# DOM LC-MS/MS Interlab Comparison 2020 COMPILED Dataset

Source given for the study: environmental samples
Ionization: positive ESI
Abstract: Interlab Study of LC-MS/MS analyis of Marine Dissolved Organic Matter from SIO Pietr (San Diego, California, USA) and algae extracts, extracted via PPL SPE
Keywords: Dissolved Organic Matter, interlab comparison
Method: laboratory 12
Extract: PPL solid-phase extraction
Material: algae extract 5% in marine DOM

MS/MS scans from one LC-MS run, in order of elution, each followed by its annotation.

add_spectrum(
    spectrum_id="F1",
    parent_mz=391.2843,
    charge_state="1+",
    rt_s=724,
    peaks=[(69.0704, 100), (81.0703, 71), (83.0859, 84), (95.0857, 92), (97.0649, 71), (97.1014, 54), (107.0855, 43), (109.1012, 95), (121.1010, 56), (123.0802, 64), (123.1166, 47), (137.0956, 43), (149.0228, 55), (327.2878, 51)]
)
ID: Ion formula C24H39O4+; adduct and structure open. Confidence 0.99.
Peaks: 69.0704 C5H9+; 81.0703 C6H9+; 83.0859 C6H11+; 95.0857 C7H11+; 97.0649 C6H9O+; 97.1014 C7H13+; 107.0855 C8H11+; 109.1012 C8H13+

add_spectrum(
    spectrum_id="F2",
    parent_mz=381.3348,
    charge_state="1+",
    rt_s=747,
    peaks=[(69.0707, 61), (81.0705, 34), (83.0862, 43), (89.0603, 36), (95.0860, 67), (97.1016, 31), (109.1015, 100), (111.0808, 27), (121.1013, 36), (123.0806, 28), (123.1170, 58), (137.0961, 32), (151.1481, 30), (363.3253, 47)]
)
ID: Ion formula C24H45O3+; adduct and structure open. Confidence 0.94.
Peaks: 69.0707 C5H9+; 81.0705 C6H9+; 83.0862 C6H11+; 95.0860 C7H11+; 97.1016 C7H13+; 109.1015 C8H13+; 111.0808 C7H11O+; 123.1170 C9H15+; 137.0961 C9H13O+

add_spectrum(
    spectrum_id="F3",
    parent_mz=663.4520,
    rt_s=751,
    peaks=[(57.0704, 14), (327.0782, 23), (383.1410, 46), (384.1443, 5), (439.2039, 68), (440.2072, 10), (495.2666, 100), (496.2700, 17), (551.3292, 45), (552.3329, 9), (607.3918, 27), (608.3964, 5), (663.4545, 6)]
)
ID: No annotation.

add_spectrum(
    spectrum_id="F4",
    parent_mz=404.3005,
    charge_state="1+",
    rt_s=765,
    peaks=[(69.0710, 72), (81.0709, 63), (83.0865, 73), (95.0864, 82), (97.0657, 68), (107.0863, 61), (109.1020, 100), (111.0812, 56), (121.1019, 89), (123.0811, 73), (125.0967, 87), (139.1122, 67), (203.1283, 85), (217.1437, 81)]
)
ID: C21H42NO6+; most likely C21H38O6 as [M+NH4]+. No structure assigned. Confidence 0.91.
Peaks: 69.0710 C5H9+; 81.0709 C6H9+; 83.0865 C6H11+; 95.0864 C7H11+; 97.0657 C6H9O+; 107.0863 C8H11+; 109.1020 C8H13+; 111.0812 C7H11O+; 125.0967 C8H13O+; 139.1122 C9H15O+; 203.1283 C10H19O4+

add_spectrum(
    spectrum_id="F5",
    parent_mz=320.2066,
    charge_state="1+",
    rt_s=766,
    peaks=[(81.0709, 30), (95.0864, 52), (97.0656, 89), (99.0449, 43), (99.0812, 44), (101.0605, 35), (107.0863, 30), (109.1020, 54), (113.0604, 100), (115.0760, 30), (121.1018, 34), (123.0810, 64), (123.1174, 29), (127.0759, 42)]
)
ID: C15H30NO6+; most likely C15H26O6 as [M+NH4]+. No structure assigned. Confidence 0.94.
Ranked candidates for C15H26O6 [M+NH4]+: CC1(C)OCC(C2OC(C)(C)OC2C2COC(C)(C)O2)O1: 0.21; something else: 0.79
Peaks: 81.0709 C6H9+; 95.0864 C7H11+; 97.0656 C6H9O+; 99.0449 C5H7O2+; 99.0812 C6H11O+; 101.0605 C5H9O2+; 107.0863 C8H11+; 109.1020 C8H13+; 113.0604 C6H9O2+; 115.0760 C6H11O2+; 123.1174 C9H15+ loss of C6H15NO6; 127.0759 C7H11O2+ loss of C8H19NO4

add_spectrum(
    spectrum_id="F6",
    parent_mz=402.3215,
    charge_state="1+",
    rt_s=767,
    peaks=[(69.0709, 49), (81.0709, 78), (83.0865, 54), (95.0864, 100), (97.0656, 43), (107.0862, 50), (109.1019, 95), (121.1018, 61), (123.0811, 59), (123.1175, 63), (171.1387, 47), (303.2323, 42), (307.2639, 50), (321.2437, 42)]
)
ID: C22H44NO5+; most likely C22H40O5 as [M+NH4]+. No structure assigned. Confidence 0.95.
Peaks: 69.0709 C5H9+; 81.0709 C6H9+; 83.0865 C6H11+; 95.0864 C7H11+; 97.0656 C6H9O+; 107.0862 C8H11+; 109.1019 C8H13+; 123.1175 C9H15+; 171.1387 C10H19O2+

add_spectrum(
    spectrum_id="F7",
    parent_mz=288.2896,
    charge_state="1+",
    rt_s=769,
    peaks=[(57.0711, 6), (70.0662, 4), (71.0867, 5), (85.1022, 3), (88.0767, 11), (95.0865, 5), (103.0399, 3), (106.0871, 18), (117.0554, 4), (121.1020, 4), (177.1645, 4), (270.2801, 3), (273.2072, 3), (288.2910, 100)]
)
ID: Ion formula C17H38NO2+; adduct and structure open. Confidence 1.00.
Peaks: 57.0711 C4H9+; 71.0867 C5H11+; 85.1022 C6H13+; 95.0865 C7H11+ loss of C10H27NO2; 270.2801 C17H36NO+ loss of H2O; 288.2910 C17H38NO2+ precursor

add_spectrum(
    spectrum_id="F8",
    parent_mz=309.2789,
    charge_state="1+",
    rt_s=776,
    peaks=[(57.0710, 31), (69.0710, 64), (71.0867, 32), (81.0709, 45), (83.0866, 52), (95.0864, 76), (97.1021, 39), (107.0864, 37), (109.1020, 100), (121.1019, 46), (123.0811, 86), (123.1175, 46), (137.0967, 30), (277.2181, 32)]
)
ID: Ion formula C20H37O2+; adduct and structure open. Confidence 1.00.
Peaks: 57.0710 C4H9+; 69.0710 C5H9+; 71.0867 C5H11+; 81.0709 C6H9+; 83.0866 C6H11+; 95.0864 C7H11+; 97.1021 C7H13+; 107.0864 C8H11+; 109.1020 C8H13+; 123.1175 C9H15+ loss of C11H22O2; 137.0967 C9H13O+ loss of C11H24O

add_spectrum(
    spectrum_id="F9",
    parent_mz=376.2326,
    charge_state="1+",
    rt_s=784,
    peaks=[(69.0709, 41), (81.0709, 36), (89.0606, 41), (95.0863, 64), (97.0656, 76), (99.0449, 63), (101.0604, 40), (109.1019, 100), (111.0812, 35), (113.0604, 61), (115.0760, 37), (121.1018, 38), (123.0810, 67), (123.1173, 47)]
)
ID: C18H34NO7+; most likely C18H30O7 as [M+NH4]+. No structure assigned. Confidence 0.96.
Peaks: 69.0709 C5H9+; 81.0709 C6H9+; 89.0606 C4H9O2+; 95.0863 C7H11+; 97.0656 C6H9O+; 99.0449 C5H7O2+; 101.0604 C5H9O2+; 109.1019 C8H13+; 111.0812 C7H11O+; 113.0604 C6H9O2+; 115.0760 C6H11O2+; 123.1173 C9H15+

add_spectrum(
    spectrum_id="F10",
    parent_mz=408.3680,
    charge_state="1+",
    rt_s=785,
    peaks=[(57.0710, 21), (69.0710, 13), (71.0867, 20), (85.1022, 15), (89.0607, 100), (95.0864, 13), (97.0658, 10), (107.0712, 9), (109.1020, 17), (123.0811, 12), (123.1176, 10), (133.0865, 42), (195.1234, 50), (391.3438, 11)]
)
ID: C22H50NO5+; most likely C22H46O5 as [M+NH4]+. No structure assigned. Confidence 0.91.
Ranked candidates for C22H46O5 [M+NH4]+: 2-[2-[2-(2-tetradecoxyethoxy)ethoxy]ethoxy]ethanol, CCCCCCCCCCCCCCOCCOCCOCCOCCO: 0.44; something else: 0.56
Peaks: 57.0710 C4H9+; 69.0710 C5H9+; 71.0867 C5H11+; 85.1022 C6H13+; 95.0864 C7H11+; 97.0658 C6H9O+; 107.0712 C4H11O3+; 109.1020 C8H13+; 123.1176 C9H15+; 195.1234 C8H19O5+; 391.3438 C22H47O5+ loss of NH3

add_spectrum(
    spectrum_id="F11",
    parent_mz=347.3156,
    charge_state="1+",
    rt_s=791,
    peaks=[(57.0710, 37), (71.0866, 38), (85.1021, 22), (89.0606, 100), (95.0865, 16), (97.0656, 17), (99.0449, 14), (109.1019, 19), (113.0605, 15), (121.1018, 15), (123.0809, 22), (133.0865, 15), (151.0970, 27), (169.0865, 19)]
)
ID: C20H43O4+; most likely C20H42O4 as [M+H]+. No structure assigned. Confidence 0.96.
Ranked candidates for C20H42O4 [M+H]+: 2-[2-(2-tetradecoxyethoxy)ethoxy]ethanol, CCCCCCCCCCCCCCOCCOCCOCCO: 0.52; something else: 0.48
Peaks: 57.0710 C4H9+; 71.0866 C5H11+; 85.1021 C6H13+; 95.0865 C7H11+; 97.0656 C6H9O+; 99.0449 C5H7O2+; 109.1019 C8H13+; 113.0605 C6H9O2+; 151.0970 C6H15O4+ loss of C14H28

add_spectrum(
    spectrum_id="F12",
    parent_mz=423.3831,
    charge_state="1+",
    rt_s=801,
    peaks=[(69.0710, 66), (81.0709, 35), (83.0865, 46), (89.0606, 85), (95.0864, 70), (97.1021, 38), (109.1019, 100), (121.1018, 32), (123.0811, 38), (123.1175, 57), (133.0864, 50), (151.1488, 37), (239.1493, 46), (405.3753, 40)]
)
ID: C27H51O3+; most likely C27H50O3 as [M+H]+. No structure assigned. Confidence 0.90.
Peaks: 69.0710 C5H9+; 81.0709 C6H9+; 83.0865 C6H11+; 95.0864 C7H11+; 97.1021 C7H13+; 109.1019 C8H13+; 123.1175 C9H15+; 151.1488 C11H19+; 405.3753 C27H49O2+ loss of H2O

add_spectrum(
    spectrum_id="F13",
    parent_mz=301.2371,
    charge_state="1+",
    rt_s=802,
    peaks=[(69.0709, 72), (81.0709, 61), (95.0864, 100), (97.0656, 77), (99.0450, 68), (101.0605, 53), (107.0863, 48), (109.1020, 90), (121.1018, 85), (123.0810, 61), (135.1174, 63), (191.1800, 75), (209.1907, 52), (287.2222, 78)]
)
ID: C17H33O4+; most likely C17H32O4 as [M+H]+. No structure assigned. Confidence 0.95.
Ranked candidates for C17H32O4 [M+H]+: Dimethyl Pentadecanedioate, COC(=O)CCCCCCCCCCCCCC(=O)OC: 0.15; something else: 0.85
Peaks: 69.0709 C5H9+; 81.0709 C6H9+; 95.0864 C7H11+; 97.0656 C6H9O+; 99.0450 C5H7O2+; 101.0605 C5H9O2+; 107.0863 C8H11+ loss of C9H22O4; 109.1020 C8H13+ loss of C9H20O4; 135.1174 C10H15+ loss of C7H18O4; 191.1800 C14H23+ loss of C3H10O4; 209.1907 C14H25O+ loss of C3H8O3

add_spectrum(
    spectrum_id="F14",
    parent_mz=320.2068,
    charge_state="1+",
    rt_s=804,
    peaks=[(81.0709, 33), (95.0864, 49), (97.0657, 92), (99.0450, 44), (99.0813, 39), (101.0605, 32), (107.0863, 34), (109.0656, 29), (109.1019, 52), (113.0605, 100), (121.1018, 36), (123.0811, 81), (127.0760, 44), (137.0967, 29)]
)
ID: C15H30NO6+; most likely C15H26O6 as [M+NH4]+. No structure assigned. Confidence 0.94.
Ranked candidates for C15H26O6 [M+NH4]+: CC1(C)OCC(C2OC(C)(C)OC2C2COC(C)(C)O2)O1: 0.21; something else: 0.79
Peaks: 81.0709 C6H9+; 95.0864 C7H11+; 97.0657 C6H9O+; 99.0450 C5H7O2+; 99.0813 C6H11O+; 101.0605 C5H9O2+; 107.0863 C8H11+; 109.0656 C7H9O+; 109.1019 C8H13+; 113.0605 C6H9O2+; 127.0760 C7H11O2+ loss of C8H19NO4; 137.0967 C9H13O+ loss of C6H17NO5

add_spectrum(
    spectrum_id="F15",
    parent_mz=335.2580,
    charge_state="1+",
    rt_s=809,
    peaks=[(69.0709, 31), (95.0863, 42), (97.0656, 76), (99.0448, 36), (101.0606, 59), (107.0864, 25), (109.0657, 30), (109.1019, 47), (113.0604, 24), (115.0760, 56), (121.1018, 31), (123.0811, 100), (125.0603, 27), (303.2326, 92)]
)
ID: Ion formula C21H35O3+; adduct and structure open. Confidence 1.00.
Peaks: 69.0709 C5H9+; 95.0863 C7H11+; 97.0656 C6H9O+; 99.0448 C5H7O2+; 101.0606 C5H9O2+; 107.0864 C8H11+; 109.0657 C7H9O+; 109.1019 C8H13+; 113.0604 C6H9O2+; 115.0760 C6H11O2+; 125.0603 C7H9O2+

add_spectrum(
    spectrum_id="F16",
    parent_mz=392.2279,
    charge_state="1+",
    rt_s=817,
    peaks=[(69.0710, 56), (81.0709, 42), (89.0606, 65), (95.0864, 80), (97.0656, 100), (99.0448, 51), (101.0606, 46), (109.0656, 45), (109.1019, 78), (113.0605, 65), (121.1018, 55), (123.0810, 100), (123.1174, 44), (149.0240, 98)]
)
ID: C18H34NO8+; most likely C18H30O8 as [M+NH4]+. No structure assigned. Confidence 0.93.
Peaks: 69.0710 C5H9+; 81.0709 C6H9+; 89.0606 C4H9O2+; 95.0864 C7H11+; 97.0656 C6H9O+; 99.0448 C5H7O2+; 101.0606 C5H9O2+; 109.0656 C7H9O+; 109.1019 C8H13+; 113.0605 C6H9O2+; 123.1174 C9H15+; 149.0240 C8H5O3+

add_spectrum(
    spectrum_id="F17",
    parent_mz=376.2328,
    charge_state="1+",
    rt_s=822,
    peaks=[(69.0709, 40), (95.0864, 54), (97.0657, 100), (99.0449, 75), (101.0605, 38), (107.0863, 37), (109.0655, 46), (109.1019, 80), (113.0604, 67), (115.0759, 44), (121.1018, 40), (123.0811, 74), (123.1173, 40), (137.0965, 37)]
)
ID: C18H34NO7+; most likely C18H30O7 as [M+NH4]+. No structure assigned. Confidence 0.96.
Peaks: 69.0709 C5H9+; 95.0864 C7H11+; 97.0657 C6H9O+; 99.0449 C5H7O2+; 101.0605 C5H9O2+; 107.0863 C8H11+; 109.0655 C7H9O+; 109.1019 C8H13+; 113.0604 C6H9O2+; 115.0759 C6H11O2+; 123.1173 C9H15+; 137.0965 C9H13O+
